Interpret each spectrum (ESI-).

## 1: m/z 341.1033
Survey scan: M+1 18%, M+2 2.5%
223.076 2
239.071 6 C15H11O3-
249.055 5 C16H9O3-
267.066 56 C16H11O4-
268.069 3
281.081 3 C17H13O4-
282.090 26 C17H14O4-•
297.113 20 C18H17O4-
311.056 9 C17H11O6-
323.189 3
326.080 35 C18H14O6-•
341.103 100 precursor
Assignment: The ion is C19H17O6-. Likely class: Stilbenes. Confidence 1.00. Retention time: 9.6 min. CE 30.

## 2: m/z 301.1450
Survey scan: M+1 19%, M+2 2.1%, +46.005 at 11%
65.889 1
93.947 1
107.050 3 C7H7O- (*Cc1cccc(O)c1)
109.066 2 C7H9O-
121.029 2 C7H5O2-
241.123 3 C16H17O2-
253.123 29 C17H17O2-
254.127 2
271.134 10 C17H19O3-
272.135 1
283.134 2 C18H19O3-
301.145 100 precursor
Assignment: Enterodiol, C18H22O4, [M-H]-, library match (level 2). SMILES OCC(Cc1cccc(O)c1)C(CO)Cc1cccc(O)c1. Belongs to Dibenzylbutane lignans. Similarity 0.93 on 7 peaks. Retention time: 9.3 min. CE 30.

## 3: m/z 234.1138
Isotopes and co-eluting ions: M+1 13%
69.024 13
86.061 28 C4H8NO-
91.055 17 C7H7-
98.061 17 C5H8NO-
100.122 4
139.949 5
143.892 4
147.045 34 C9H7O2-
164.072 100 C9H10NO2-
218.959 4
234.114 92 precursor
Assignment: The ion is C13H16NO3-. Likely class: Carboxylic acids and derivatives. Confidence 1.00. Retention time: 9.4 min. CE 30.

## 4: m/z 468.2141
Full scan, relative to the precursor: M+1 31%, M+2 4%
68.039 10
74.025 4 C2H4NO2-
124.077 18 C7H10NO-
240.127 11 C15H16N2O-•
241.134 4 C15H17N2O-
255.150 100 C16H19N2O-
256.155 11
257.165 5 C16H21N2O-
299.140 16 C17H19N2O3-
343.130 23 C18H19N2O5-
380.235 4
423.275 24
424.224 19 C24H30N3O4-
468.213 71 precursor
Assignment: Ion C25H30N3O6-, likely [M-H]- of C25H31N3O6; structure open. Confidence 0.95. Retention time: 9.9 min. CE 30.

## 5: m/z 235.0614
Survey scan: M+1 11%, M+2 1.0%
69.016 14
103.920 7
146.939 5
161.025 6 C9H5O3-
176.048 72 C10H8O3-•
191.071 100 C11H11O3-
201.019 6
217.051 14 C12H9O4-
235.061 80 precursor
Assignment: Ion C12H11O5-, likely [M-H]- of C12H12O5; structure open. Confidence 0.98. Retention time: 9.6 min. CE 30.
Possible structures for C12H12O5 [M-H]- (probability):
0.12 COc1c(O)c(CCC(=O)O)cc2ccoc12
0.03 COc1c(O)cc2ccoc(CCC(=O)O)c1-2
0.85 something else

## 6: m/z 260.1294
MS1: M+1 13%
121.029 22 C7H5O2-
138.092 100 C8H12NO-
260.129 58 precursor
Assignment: Best ion formula, uncertain: C15H18NO3-. Confidence 0.71. Retention time: 9.0 min. CE 30.

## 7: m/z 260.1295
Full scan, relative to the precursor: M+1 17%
143.050 3 C10H7O-
146.037 2
159.045 5 C10H7O2-
161.061 46 C10H9O2-
162.064 1
187.040 3 C11H7O3-
260.129 100 precursor
Assignment: Ion C15H18NO3-, likely [M-H]- of C15H19NO3; structure open. Confidence 0.73. Retention time: 10.0 min. CE 30.

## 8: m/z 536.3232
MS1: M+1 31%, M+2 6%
84.045 2 C4H6NO-
86.073 1
102.056 12 C4H8NO2-
128.035 36 C5H6NO3-
132.998 1
146.046 4 C5H8NO4-
192.870 1
293.277 2
407.280 28 C24H39O5-
408.282 3
481.242 2
492.334 4 C28H46NO6-
518.316 3
536.323 100 precursor
Assignment: The ion is C29H46NO8-. Likely class: Steroids and steroid derivatives. Confidence 1.00. Retention time: 9.7 min. CE 30.

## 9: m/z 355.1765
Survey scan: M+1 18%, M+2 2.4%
59.014 3 C2H3O2-
83.050 3 C5H7O-
129.056 4 C6H9O3-
151.113 3 C10H15O-
181.123 4 C11H17O2-
195.103 4 C11H15O3-
213.113 3 C11H17O4-
231.175 3 C16H23O-
249.185 3 C16H25O2-
275.165 5 C17H23O3-
293.175 7 C17H25O4-
311.186 8 C17H27O5-
337.165 7 C18H25O6-
355.176 100 precursor
Assignment: Ion C18H27O7-, likely [M-H]- of C18H28O7; structure open. Confidence 0.99. Retention time: 9.3 min. CE 30.

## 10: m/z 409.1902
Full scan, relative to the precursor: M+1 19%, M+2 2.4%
79.957 3
80.965 3 HO3S-
96.960 56 HO4S-
171.103 3 C9H15O3-
211.133 3 C12H19O3-
229.144 3 C12H21O4-
329.233 10 C18H33O5-
409.188 100 precursor
Assignment: Ion C18H33O8S-, likely [M-H]- of C18H34O8S; structure open. Likely class: Fatty Acyls. Confidence 0.99. Retention time: 10.1 min. CE 30.
Possible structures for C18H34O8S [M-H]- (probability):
0.09 CCCCCC(O)C(C=CC(O)CCCCCCCC(=O)O)OS(=O)(=O)O (in silico)
0.05 CCCCCC(OS(=O)(=O)O)C(O)C=CC(O)CCCCCCCC(=O)O (in silico)
0.05 CCCCCC(O)C=CC(O)C(CCCCCCCC(=O)O)OS(=O)(=O)O (in silico)
0.81 something else

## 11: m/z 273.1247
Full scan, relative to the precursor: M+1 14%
74.025 55 C2H4NO2-
86.061 10 C4H8NO-
98.061 10 C5H8NO-
116.051 15 C8H6N-
124.040 6
125.044 4
126.056 10 C6H8NO2-
130.066 3
144.067 36 C6H10NO3-
155.044 2
159.093 4 C10H11N2-
203.083 55 C11H11N2O2-
229.133 5
273.124 100 precursor
Assignment: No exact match. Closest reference: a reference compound, O=C(CCc1ccc2c(c1)CCO2)NC(Cc1c[nH]c2ccccc12)C(=O)O ([M-H]- 377.1507), shifted by -104.0262 (-C7H4O). Formula C15H18N2O3, [M-H]-. The formula is firmer than the structure. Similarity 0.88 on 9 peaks. Retention time: 9.4 min. CE 30.

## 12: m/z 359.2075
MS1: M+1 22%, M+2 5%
59.014 2 C2H3O2-
61.988 2
63.950 1
171.962 1
211.082 2 C7H15O7-
235.208 3
251.166 2
261.186 5 C17H25O2-
270.327 1
279.196 13 C17H27O3-
305.175 2 C18H25O4-
323.187 9 C18H27O5-
341.197 15 C18H29O6-
359.207 100 precursor
Assignment: The ion is C18H31O7-. Likely class: Fatty Acyls. Confidence 0.98. Retention time: 9.5 min. CE 30.

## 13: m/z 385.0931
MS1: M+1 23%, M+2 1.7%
134.038 16 C8H6O2-•
149.061 12 C9H9O2-
178.027 19 C9H6O4-•
193.051 100 C10H9O4-
194.054 3
283.063 3
298.086 6
313.109 6 C18H17O5-
341.105 6
385.094 3 precursor
Assignment: Ion C20H17O8-, likely [M-H]- of C20H18O8; structure open. Confidence 0.96. Retention time: 9.4 min. CE 30.
Possible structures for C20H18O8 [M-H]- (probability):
0.19 COc1cc(C=C(Oc2ccc(C=CC(=O)O)cc2OC)C(=O)O)ccc1O
0.05 COc1ccc(C=C(Oc2ccc(C=CC(=O)O)cc2OC)C(=O)O)cc1O
0.76 something else

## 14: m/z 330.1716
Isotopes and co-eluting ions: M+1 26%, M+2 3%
163.040 100 C9H7O3-
166.123 4 C10H16NO-
330.170 17 precursor
Assignment: Best ion formula, uncertain: C19H24NO4-. Confidence 0.64. Retention time: 9.9 min. CE 30.

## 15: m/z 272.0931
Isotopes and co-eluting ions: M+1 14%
94.030 24 C5H4NO-
124.040 100 C6H6NO2-
272.094 5 precursor
Assignment: Ion C15H14NO4-, likely [M-H]- of C15H15NO4; structure open. Confidence 0.86. Retention time: 9.5 min. CE 30.

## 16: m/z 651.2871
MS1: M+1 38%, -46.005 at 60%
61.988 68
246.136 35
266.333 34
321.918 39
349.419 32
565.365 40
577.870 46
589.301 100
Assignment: No confident match or formula. Retention time: 9.4 min. CE 30.

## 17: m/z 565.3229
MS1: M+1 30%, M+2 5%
71.014 3 C3H3O2-
99.045 2 C5H7O2-
113.024 6 C5H5O3-
157.124 3 C9H17O2-
171.102 12 C9H15O3-
211.135 6
229.145 13 C12H21O4-
293.213 4
311.224 3
318.786 2
329.234 11 C18H33O5-
465.235 6 C21H37O11-
547.312 2 C27H47O11-
565.324 100 precursor
Assignment: Ion C27H49O12-, likely [M-H]- of C27H50O12; structure open. Confidence 0.95. Retention time: 10.0 min. CE 30.

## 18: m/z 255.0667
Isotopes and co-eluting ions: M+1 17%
91.019 13
119.050 100 C8H7O-
135.009 43
153.019 58 C7H5O4-
255.066 81 precursor
Assignment: The ion is C15H11O4-. Confidence 1.00. Retention time: 9.4 min. CE 30.

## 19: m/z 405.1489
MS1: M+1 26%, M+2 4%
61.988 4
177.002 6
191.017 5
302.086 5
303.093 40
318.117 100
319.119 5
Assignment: No annotation. Retention time: 9.0 min. CE 30.

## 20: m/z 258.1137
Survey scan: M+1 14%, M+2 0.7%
51.020 1
53.935 1
124.076 2 C7H10NO-
125.080 1
135.101 1
145.029 1 C9H5O2-
146.037 5 C9H6O2-•
146.938 1
159.045 9 C10H7O2-
166.859 1
187.039 4 C11H7O3-
216.103 2 C13H14NO2-
241.143 1
258.113 100 precursor
Assignment: Ion C15H16NO3-, likely [M-H]- of C15H17NO3; structure open. Confidence 0.89. Retention time: 9.0 min. CE 30.

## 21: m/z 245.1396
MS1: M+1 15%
59.014 22 C2H3O2-
67.941 12
67.945 7
152.996 4
165.128 4
183.139 36 C11H19O2-
185.118 100 C10H17O3-
227.130 11
245.140 75 precursor
Assignment: The ion is C12H21O5-. Likely class: Hydroxy acids and derivatives. Confidence 1.00. Retention time: 9.0 min. CE 30.

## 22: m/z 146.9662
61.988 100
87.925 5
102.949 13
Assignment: Unknown. Retention time: 9.1 min. CE 30.

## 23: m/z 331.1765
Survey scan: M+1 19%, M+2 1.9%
85.030 5 C4H5O2-
103.040 41 C4H7O3-
163.041 8 C9H7O3-
164.044 7
165.129 9 C11H17O-
183.139 9 C11H19O2-
209.119 6 C12H17O3-
227.129 37 C12H19O4-
245.140 39 C12H21O5-
269.176 4 C15H25O4-
271.098 6
313.167 7
316.024 6
331.177 100 precursor
Assignment: Best ion formula, uncertain: C16H27O7-. Confidence 0.80. Retention time: 9.8 min. CE 30.

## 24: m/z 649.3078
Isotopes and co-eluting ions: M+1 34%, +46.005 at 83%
59.014 7 C2H3O2-
105.056 4 C4H9O3-
121.029 100 C7H5O2-
649.307 74 precursor
Assignment: Level 4: C30H50O15 | [M-H]-. Retention time: 9.5 min. CE 30.

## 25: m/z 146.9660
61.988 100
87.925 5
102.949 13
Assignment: No confident match or formula. Retention time: 9.9 min. CE 30.

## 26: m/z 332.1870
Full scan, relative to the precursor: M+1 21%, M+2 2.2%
67.055 2 C5H7-
94.030 20 C5H4NO-
121.029 6 C7H5O2-
135.045 4 C8H7O2-
150.092 2 C9H12NO-
165.056 21 C9H9O3-
166.124 44 C10H16NO-
167.127 2
174.069 1
259.096 1
332.187 100 precursor
Assignment: The ion is C19H26NO4-. Confidence 0.90. Retention time: 10.0 min. CE 30.

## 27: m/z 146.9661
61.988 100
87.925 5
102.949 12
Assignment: Unknown. Retention time: 9.3 min. CE 30.

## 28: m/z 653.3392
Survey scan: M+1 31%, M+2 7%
73.030 13 C3H5O2-
99.045 11 C5H7O2-
101.024 17 C4H5O3-
171.103 31 C9H15O3-
181.124 11 C11H17O2-
211.134 13 C12H19O3-
229.145 11 C12H21O4-
329.233 100 C18H33O5-
371.244 10 C20H35O6-
431.265 19 C22H39O8-
491.287 79 C24H43O10-
533.295 17 C26H45O11-
593.319 10 C28H49O13-
653.339 40 precursor
Assignment: The ion is C30H53O15-. Confidence 0.98. Retention time: 9.7 min. CE 30.

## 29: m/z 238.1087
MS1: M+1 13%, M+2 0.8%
94.030 100 C5H4NO-
96.960 6
164.108 22 C10H14NO-
208.098 13 C11H14NO3-
238.108 9 precursor
Assignment: Ion C12H16NO4-, likely [M-H]- of C12H17NO4; structure open. Confidence 0.99. Retention time: 9.2 min. CE 30.
Possible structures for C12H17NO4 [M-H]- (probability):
0.17 1-(5-carboxypentyl)pyrraline, O=Cc1ccc(CO)n1CCCCCC(=O)O
0.06 2-[2-formyl-5-(hydroxymethyl)pyrrol-1-yl]hexanoic acid, CCCCC(C(=O)O)n1c(C=O)ccc1CO
0.05 CC(C)CC(C(=O)O)n1c(C=O)ccc1CO (in silico)
0.72 something else

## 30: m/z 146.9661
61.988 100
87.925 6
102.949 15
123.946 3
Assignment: Unassigned. Retention time: 9.6 min. CE 30.

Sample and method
Mass spectrometer: Thermo Scientific Q Exactive Plus
